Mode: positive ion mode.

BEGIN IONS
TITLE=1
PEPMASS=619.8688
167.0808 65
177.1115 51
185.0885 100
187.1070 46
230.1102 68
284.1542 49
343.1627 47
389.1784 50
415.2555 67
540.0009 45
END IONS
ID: Unknown. RT = 242 s

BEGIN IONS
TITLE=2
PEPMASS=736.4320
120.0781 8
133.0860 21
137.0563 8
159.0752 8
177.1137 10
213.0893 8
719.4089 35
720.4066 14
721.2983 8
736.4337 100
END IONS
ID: Unknown. RT = 226 s

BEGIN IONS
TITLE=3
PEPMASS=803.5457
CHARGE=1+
355.2635 2
356.2668 2
374.2773 3
391.2842 3
392.2869 4
413.2686 100 C26H37O4+
414.2705 34
415.2728 4
431.2774 3
803.5444 17 C48H76NaO8+ precursor
END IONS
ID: Ion formula C48H76NaO8+; adduct and structure open. Confidence 1.00. RT = 338 s

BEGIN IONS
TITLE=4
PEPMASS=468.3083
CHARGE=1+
98.9846 19 H4O4P+
135.1156 4
155.0107 100 C3H8O5P+
173.0219 24
229.0471 38 C6H14O7P+
297.2793 7 C19H37O2+
327.2891 10 C20H39O3+
395.2537 13 C19H40O6P+ (loss of C3H7NO)
396.2546 6
468.3071 6 C22H47NO7P+ precursor
END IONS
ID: Ion formula C22H47NO7P+; adduct and structure open. Confidence 0.94. RT = 441 s

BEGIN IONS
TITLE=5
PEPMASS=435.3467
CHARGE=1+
133.1028 18
159.1163 27 C12H15+
211.1495 22
363.3035 19 C27H39+ (loss of H8O4)
381.3152 92 C27H41O+ (loss of 3 H2O)
382.3175 30
399.3253 100 C27H43O2+ (loss of 2 H2O)
400.3279 38
417.3336 42
418.3358 18
END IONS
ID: Ion formula C27H47O4+; adduct and structure open. This ion alone may not settle the call. Confidence 0.98. RT = 330 s

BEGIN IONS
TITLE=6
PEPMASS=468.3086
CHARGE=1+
95.0598 1 C5H7N2+
109.1010 2 C8H13+
110.0719 31 C5H8N3+
111.0749 3
112.0875 2 C5H10N3+
156.0767 18 C6H10N3O2+
157.0805 2
422.3010 8 C23H40N3O4+ (loss of CH2O2)
423.3038 2
468.3082 100 C24H42N3O6+ precursor
END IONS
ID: C24H42N3O6+; most likely C24H41N3O6 as [M+H]+. No structure assigned. Confidence 0.94. RT = 257 s

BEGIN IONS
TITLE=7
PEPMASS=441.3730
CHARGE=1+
107.0865 42
163.1479 55 C12H19+
175.1473 44 C13H19+
203.1800 51 C15H23+
215.1792 40 C16H23+
221.1898 35 C15H25O+
229.1957 54 C17H25+
423.3618 75 C30H47O+ (loss of H2O)
424.3650 36
441.3733 100 C30H49O2+ precursor
END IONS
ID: Ion formula C30H49O2+; adduct and structure open. Confidence 1.00. RT = 493 s

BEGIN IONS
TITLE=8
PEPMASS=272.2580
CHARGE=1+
121.1001 2
183.1758 4
224.2371 14 C15H30N+ (loss of CH4O2)
225.2378 2
236.2389 10
237.2351 2
254.2472 100 C16H32NO+ (loss of H2O)
255.2504 26
256.2533 3
272.2589 2 C16H34NO2+ precursor
END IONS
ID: Ion formula C16H34NO2+; adduct and structure open. This ion alone may not settle the call. Confidence 0.97. RT = 326 s

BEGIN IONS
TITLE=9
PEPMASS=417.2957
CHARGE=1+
106.0492 27 C3H8NO3+
145.0619 34
163.0717 23 C5H11N2O4+
237.2214 13 C16H29O+
284.2592 20 C17H34NO2+
312.2522 100 C18H34NO3+
313.2544 16
399.2853 76 C21H39N2O5+ (loss of H2O)
401.3007 13
417.2957 14 C21H41N2O6+ precursor
END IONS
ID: C21H41N2O6+; most likely C21H40N2O6 as [M+H]+. No structure assigned. Confidence 0.98. RT = 392 s.
Structure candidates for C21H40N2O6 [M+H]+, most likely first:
  0.20 CCCCCCCCCCCCCC(O)CC(=O)NCC(=O)NC(CO)C(=O)O (in silico)
  0.04 CC(C)CCCCCCCCCCC(O)CC(=O)NCC(=O)NC(CO)C(=O)O (in silico)
  0.76 something else

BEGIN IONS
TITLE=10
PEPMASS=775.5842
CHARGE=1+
273.2169 8
359.2909 13 C22H40NaO2+
394.3339 6
395.2569 6
399.2870 100
400.2902 28
433.3278 7 C25H46NaO4+
771.4725 14
772.4909 14
773.4897 10
END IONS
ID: Ion formula C48H80NaO6+; adduct and structure open. Confidence 1.00. RT = 466 s

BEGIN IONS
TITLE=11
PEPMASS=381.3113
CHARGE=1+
131.0859 8 C10H11+
145.1014 6 C11H13+
147.0805 5 C10H11O+
187.1115 5 C13H15O+
229.1933 6
345.2897 5 C22H37N2O+ (loss of 2 H2O)
346.2730 11 C22H36NO2+ (loss of H2O + NH3)
363.2997 55 C22H39N2O2+ (loss of H2O)
364.2977 14
381.3110 100 C22H41N2O3+ precursor
END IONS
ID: Best ion formula, uncertain: C22H41N2O3+. Confidence 0.80. RT = 272 s

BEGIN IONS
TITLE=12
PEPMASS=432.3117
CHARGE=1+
121.0998 13
133.1012 13 C10H13+
135.1163 15 C10H15+
230.1201 20
321.2570 15 C24H33+
339.2664 15 C24H35O+ (loss of C2H7NO3)
381.3127 17
414.3004 100 C26H40NO3+ (loss of H2O)
415.3096 35 C26H41NO3+•
417.3333 17
END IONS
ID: Ion formula C26H42NO4+; adduct and structure open. Possibly formed in the source. Confidence 1.00. RT = 316 s

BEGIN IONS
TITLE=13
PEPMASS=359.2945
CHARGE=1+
107.0850 26 C8H11+
109.1008 16 C8H13+
121.1022 19
135.1161 35 C10H15+
149.1328 27 C11H17+
163.1483 19 C12H19+
195.1385 15 C12H19O2+
249.1860 14
263.2004 18 C17H27O2+ (loss of C7H12)
359.2955 100 C24H39O2+ precursor
END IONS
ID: Ion formula C24H39O2+; adduct and structure open. Likely class: Steroids and steroid derivatives. Confidence 1.00. RT = 451 s

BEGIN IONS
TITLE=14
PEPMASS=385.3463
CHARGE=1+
133.1011 17 C10H13+
147.1183 23
161.1329 26 C12H17+
203.1779 20
253.1929 17
254.2025 26 C19H26+•
255.2114 28 C19H27+
367.3351 100 C27H43+ (loss of H2O)
368.3410 27
385.3458 64 C27H45O+ precursor
END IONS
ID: Ion formula C27H45O+; adduct and structure open. Confidence 1.00. RT = 462 s

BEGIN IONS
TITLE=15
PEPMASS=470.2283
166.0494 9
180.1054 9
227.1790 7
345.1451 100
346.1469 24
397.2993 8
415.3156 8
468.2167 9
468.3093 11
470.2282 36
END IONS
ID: Not annotated. RT = 267 s

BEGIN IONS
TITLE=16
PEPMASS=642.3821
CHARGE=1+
187.1072 63 C8H15N2O3+
197.1283 31 C10H17N2O2+
214.1543 31 C10H20N3O2+
225.1225 23 C11H17N2O3+
325.1873 19 C15H25N4O4+
326.1696 22
343.1954 32 C14H31O9+
438.2705 23
456.2827 44
642.3815 100 C29H52N7O9+ precursor
END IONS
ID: C29H52N7O9+; most likely C29H51N7O9 as [M+H]+. No structure assigned. Confidence 0.92. RT = 220 s

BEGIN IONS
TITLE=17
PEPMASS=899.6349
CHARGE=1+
201.1652 7
339.2701 13
340.2701 7
414.3007 100 C26H40NO3+
415.3036 24
432.3099 48 C26H42NO4+
433.3124 13
450.3222 80 C26H44NO5+
451.3241 21
899.6354 9 C52H87N2O10+ precursor
END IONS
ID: Ion formula C52H87N2O10+; adduct and structure open. Confidence 1.00. RT = 316 s

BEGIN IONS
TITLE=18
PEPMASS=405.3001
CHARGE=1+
133.1026 19
145.1010 38 C11H13+
309.2574 61 C23H33+ (loss of C2H8O4)
337.2526 22 C24H33O+ (loss of CH8O3)
355.2637 60 C24H35O2+ (loss of CH6O2)
356.2655 22
369.2750 22
373.2737 100 C24H37O3+ (loss of CH4O)
374.2722 18
405.3011 51 C25H41O4+ precursor
END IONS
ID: [M+H]+ of C25H40O4. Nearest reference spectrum methyl (3alpha)-3-hydroxy-12-oxocholan-24-oate, C1(=O)CC2C(CCC3CC(O)CCC32C)C2CCC(C(C)CCC(=O)OC)C12C; the fit is partial, so an isomer is as likely. RT = 428 s

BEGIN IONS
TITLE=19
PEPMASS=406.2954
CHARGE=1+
145.1013 12 C11H13+
147.1163 20 C11H15+
213.1629 12 C16H21+
307.2410 9 C23H31+ (loss of CH9NO4)
325.2516 22 C23H33O+ (loss of CH7NO3)
353.2464 15 C24H33O2+ (loss of 2 H2O + NH3)
371.2581 100 C24H35O3+ (loss of H2O + NH3)
372.2610 29
389.2679 40 C24H37O4+ (loss of NH3)
390.2701 19
END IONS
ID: C24H40NO4+; most likely C24H36O4 as [M+NH4]+. No structure assigned. Likely class: Steroids and steroid derivatives. Confidence 0.95. RT = 345 s.
Structure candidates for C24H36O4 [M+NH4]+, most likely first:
  0.40 3,12-Diketocholanic acid, CC(CCC(=O)O)C1CCC2C3CCC4CC(=O)CCC4(C)C3CC(=O)C12C
  0.03 3,7-Diketocholanic acid, CC(CCC(=O)O)C1CCC2C3C(=O)CC4CC(=O)CCC4(C)C3CCC12C
  0.57 something else

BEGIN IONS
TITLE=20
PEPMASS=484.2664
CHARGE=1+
106.0476 9
155.0096 15 C3H8O5P+
175.1821 8
260.0544 9
299.2575 100 C18H35O3+
300.2598 17
312.2511 20
379.2212 21
467.2595 9
484.2730 14
END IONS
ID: Ion formula C21H43NO9P+; adduct and structure open. Confidence 1.00. RT = 353 s

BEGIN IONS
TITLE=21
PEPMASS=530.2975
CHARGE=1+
120.0801 9 C8H10N+
127.0862 21 C6H11N2O+
143.1161 7
155.0804 22 C5H9N5O+•
183.1497 6 C10H19N2O+
229.1545 100 C11H21N2O3+
230.1574 11
302.1516 12 C18H22O4+•
376.2251 10
530.2953 59 C27H40N5O6+ precursor
END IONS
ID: C27H40N5O6+; most likely C27H39N5O6 as [M+H]+. No structure assigned. Confidence 0.94. RT = 238 s.
Structure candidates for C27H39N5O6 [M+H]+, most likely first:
  0.45 CCC(C)C(NC(=O)C1CCCN1C(=O)C(Cc1ccccc1)NC(=O)C1CCCN1C(=O)CN)C(=O)O
  0.14 CC(C)CC(NC(=O)C1CCCN1C(=O)C(Cc1ccccc1)NC(=O)C1CCCN1C(=O)CN)C(=O)O
  0.41 something else

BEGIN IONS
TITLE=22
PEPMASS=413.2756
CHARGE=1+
110.0705 10 C5H8N3+
116.0689 10
141.1023 8 C7H13N2O+
146.1173 7 C7H16NO2+
157.1334 14 C8H17N2O+
185.1303 8
229.1546 100 C11H21N2O3+
230.1557 25
231.1696 9 C11H23N2O3+
272.1748 12
END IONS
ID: C20H37N4O5+; most likely C20H36N4O5 as [M+H]+. No structure assigned. Confidence 0.93. RT = 222 s

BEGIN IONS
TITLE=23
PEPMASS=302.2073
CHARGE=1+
110.0709 4 C5H8N3+
129.1038 3
130.0851 4
132.1026 16 C6H14NO2+
143.1178 100 C7H15N2O+
144.1206 11
171.1126 73 C8H15N2O2+
172.1158 5
189.1238 7 C8H17N2O3+
302.2092 6 C14H28N3O4+ precursor
END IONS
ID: C14H28N3O4+; most likely C14H27N3O4 as [M+H]+. No structure assigned. Confidence 0.96. RT = 207 s.
Structure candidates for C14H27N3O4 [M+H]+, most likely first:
  0.07 Gly-Leu-Leu, CC(C)CC(NC(=O)C(CC(C)C)NC(=O)CN)C(=O)O
  0.06 Gly-Leu-Ile, CCC(C)C(NC(=O)C(CC(C)C)NC(=O)CN)C(=O)O
  0.05 CC(C)CC(N)C(=O)NCC(=O)NC(CC(C)C)C(=O)O
  0.82 something else

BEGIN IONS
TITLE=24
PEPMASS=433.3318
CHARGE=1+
147.1165 17 C11H15+
161.1326 18 C12H17+
173.1320 16 C13H17+
255.2111 96 C19H27+
256.2146 18
273.2215 58 C19H29O+
274.2234 12
415.3208 49 C27H43O3+ (loss of H2O)
416.3235 14
433.3314 100 C27H45O4+ precursor
END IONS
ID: Ion formula C27H45O4+; adduct and structure open. Confidence 1.00. RT = 466 s

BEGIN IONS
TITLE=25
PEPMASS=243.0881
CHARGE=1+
103.0545 6 C8H7+
130.0645 8 C9H8N+
145.0764 13 C9H9N2+ (loss of C3H2N2O2)
170.0708 17 C10H8N3+ (loss of C2H3NO2)
172.0868 58 C10H10N3+ (loss of C2HNO2)
198.0664 55 C11H8N3O+ (loss of CH3NO)
199.0699 6
216.0770 24 C11H10N3O2+ (loss of HCN)
217.0791 5
243.0878 100 C12H11N4O2+ precursor
END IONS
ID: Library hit: lumichrome; C12H10N4O2; [M+H]+; Cc1cc2nc3[nH]c(=O)[nH]c(=O)c3nc2cc1C. RT = 234 s

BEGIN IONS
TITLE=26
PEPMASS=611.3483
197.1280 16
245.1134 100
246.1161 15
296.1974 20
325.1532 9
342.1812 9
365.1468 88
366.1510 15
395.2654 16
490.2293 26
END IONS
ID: Not annotated. RT = 258 s

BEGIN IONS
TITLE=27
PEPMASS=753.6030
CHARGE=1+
135.1166 8 C10H15+
149.1328 11 C11H17+
163.1480 7 C12H19+
195.1374 8 C12H19O2+
205.1582 5 C14H21O+
249.1846 5 C16H25O2+
323.2736 8 C24H35+
341.2837 13 C24H37O+
359.2953 100 C24H39O2+
360.2981 30
END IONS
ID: Ion formula C48H81O6+; adduct and structure open. Likely class: Steroids and steroid derivatives. Confidence 1.00. RT = 463 s

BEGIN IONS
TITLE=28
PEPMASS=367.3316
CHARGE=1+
121.1049 3
145.1005 3 C11H13+
159.1125 4 C7H15N2O2+
203.1772 5
255.2074 5 C14H27N2O2+
332.2899 5
350.3066 19 C22H40NO2+ (loss of NH3)
365.2334 5
365.3273 4
367.3302 100
END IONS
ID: Ion formula C22H43N2O2+; adduct and structure open. Confidence 0.97. RT = 349 s

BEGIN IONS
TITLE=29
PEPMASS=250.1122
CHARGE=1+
134.0460 28 C5H4N5+
134.0944 4
150.0000 4
165.0222 17 C6H5N4S+ (loss of C5H11N)
166.0276 6
167.0236 9
182.0492 100 C6H8N5S+ (loss of C5H8)
183.0514 9
194.0479 7
250.1111 63 C11H16N5S+ precursor
END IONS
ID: C11H16N5S+; most likely C11H15N5S as [M+H]+. No structure assigned. Confidence 0.98. RT = 278 s.
Structure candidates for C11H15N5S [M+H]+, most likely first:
  0.34 N-(3-methylbut-2-enyl)-2-methylsulfanyl-7H-purin-6-amine, CSc1nc(NCC=C(C)C)c2[nH]cnc2n1
  0.66 something else

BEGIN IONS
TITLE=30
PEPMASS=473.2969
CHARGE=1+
170.1174 18 C9H16NO2+
197.1281 23 C10H17N2O2+
215.1384 100 C10H19N2O3+
229.1533 15 C11H21N2O3+
231.1704 62 C11H23N2O3+
232.1751 15
243.1340 44 C11H19N2O4+
324.1894 26
342.2012 52 C16H28N3O5+
473.2973 34 C22H41N4O7+ precursor
END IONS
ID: C22H41N4O7+; most likely C22H40N4O7 as [M+H]+. No structure assigned. Confidence 0.97. RT = 226 s

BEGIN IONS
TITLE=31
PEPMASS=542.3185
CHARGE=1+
120.0803 7 C8H10N+
155.0805 8 C7H11N2O2+
173.0916 19 C7H13N2O3+
201.0852 11 C6H11N5O3+•
229.1544 100 C11H21N2O3+
230.1562 17
314.1702 8 C14H24N3O5+
342.2402 10
524.3151 6
542.3159 14 C25H44N5O8+ precursor
END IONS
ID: C25H44N5O8+; most likely C25H43N5O8 as [M+H]+. No structure assigned. Confidence 0.92. RT = 226 s

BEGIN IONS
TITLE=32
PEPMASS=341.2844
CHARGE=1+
105.0707 14 C8H9+
135.1157 25
161.1324 15 C12H17+
203.1800 15 C15H23+
213.1631 23 C16H21+
229.1944 13 C17H25+
323.2741 97 C24H35+ (loss of H2O)
324.2750 22
326.2672 15
341.2832 100 C24H37O+ precursor
END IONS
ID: Ion formula C24H37O+; adduct and structure open. Confidence 0.95. RT = 464 s

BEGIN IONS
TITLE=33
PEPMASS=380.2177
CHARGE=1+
120.0803 100 C8H10N+
132.1014 22 C6H14NO2+
176.1069 48 C11H14NO+
185.1633 62
187.1438 42 C9H19N2O2+
213.1598 32 C11H21N2O2+
221.1279 64 C12H17N2O2+
233.1504 35 C10H21N2O4+
249.1240 90 C13H17N2O3+
380.2156 26 C19H30N3O5+ precursor
END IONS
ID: C19H30N3O5+; most likely C19H29N3O5 as [M+H]+. No structure assigned. Confidence 0.98. RT = 224 s.
Structure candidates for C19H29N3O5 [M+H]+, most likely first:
  0.06 Phe-Thr-Ile, CCC(C)C(NC(=O)C(NC(=O)C(N)Cc1ccccc1)C(C)O)C(=O)O
  0.04 Thr-Phe-Leu, CC(C)CC(NC(=O)C(Cc1ccccc1)NC(=O)C(N)C(C)O)C(=O)O
  0.90 something else

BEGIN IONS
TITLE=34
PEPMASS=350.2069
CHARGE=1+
120.0808 100 C8H10N+
121.0832 9
138.0559 9
138.0907 15 C8H12NO+
191.1182 89 C11H15N2O+
192.1204 10
199.0831 16 C9H13NO4+•
219.1130 41 C12H15N2O2+
220.1157 10
279.1702 19 C15H23N2O3+ (loss of C3H5NO)
END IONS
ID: C18H28N3O4+; most likely C18H27N3O4 as [M+H]+. No structure assigned. Confidence 0.96. RT = 222 s.
Structure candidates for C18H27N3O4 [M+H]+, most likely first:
  0.10 Ala-Phe-Leu, CC(C)CC(NC(=O)C(Cc1ccccc1)NC(=O)C(C)N)C(=O)O
  0.06 Ala-Phe-Ile, CCC(C)C(NC(=O)C(Cc1ccccc1)NC(=O)C(C)N)C(=O)O
  0.84 something else

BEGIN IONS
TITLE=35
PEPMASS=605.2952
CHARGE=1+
180.1017 15 C10H14NO2+
299.1379 61 C17H19N2O3+
452.2168 27 C25H30N3O5+
453.2191 21
478.1945 16 C26H28N3O6+
480.2114 100 C26H30N3O6+
481.2151 31
587.2853 36 C33H39N4O6+ (loss of H2O)
589.2996 17
605.2927 24
END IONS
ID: C33H41N4O7+; most likely C33H40N4O7 as [M+H]+. No structure assigned. Confidence 0.94. RT = 284 s

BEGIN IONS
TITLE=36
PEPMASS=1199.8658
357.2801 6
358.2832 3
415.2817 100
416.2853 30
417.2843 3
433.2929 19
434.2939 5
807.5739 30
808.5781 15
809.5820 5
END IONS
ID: No annotation. RT = 355 s

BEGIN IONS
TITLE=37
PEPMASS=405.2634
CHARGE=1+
197.1320 18 C15H17+
199.1482 20 C15H19+
243.1369 47 C16H19O2+
323.2360 19 C23H31O+ (loss of CH6O4)
351.2298 27 C24H31O2+ (loss of 3 H2O)
353.2452 44
369.2408 100 C24H33O3+ (loss of 2 H2O)
370.2465 19
371.2566 31
387.2518 30 C24H35O4+ (loss of H2O)
END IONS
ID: Ion formula C24H37O5+; adduct and structure open. Confidence 1.00. RT = 299 s.
Structure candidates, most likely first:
  0.12 7beta-hydroxy-3,12-dioxo-5beta-cholan-24-oate, CC(CCC(=O)O)C1CCC2C3C(O)CC4CC(=O)CCC4(C)C3CC(=O)C12C as [M+H]+
  0.03 CC(CCC(=O)O)C1CCC2C3C(O)CC4CC(O)CCC4(C)C3C(O)C(=O)C12C as [M+H-H2O]+
  0.85 something else

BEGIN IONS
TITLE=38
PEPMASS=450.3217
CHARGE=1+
161.1320 12 C12H17+
201.1616 14
215.1796 11 C16H23+
325.2526 18 C23H33O+
339.2683 17 C24H35O+
343.2594 19
414.2992 100 C26H40NO3+ (loss of 2 H2O)
415.3030 31
416.3016 10
432.3096 23 C26H42NO4+ (loss of H2O)
END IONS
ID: Ion formula C26H44NO5+; adduct and structure open. Possibly formed in the source. Confidence 1.00. RT = 317 s

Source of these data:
Organism or sample type: Homo sapiens
Instrument: maXis
Study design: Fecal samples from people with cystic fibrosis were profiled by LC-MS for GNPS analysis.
Clinical group: cystic fibrosis
Material: feces
Project: CF Fecal study
Keywords: cystic fibrosis, fecal
Accession: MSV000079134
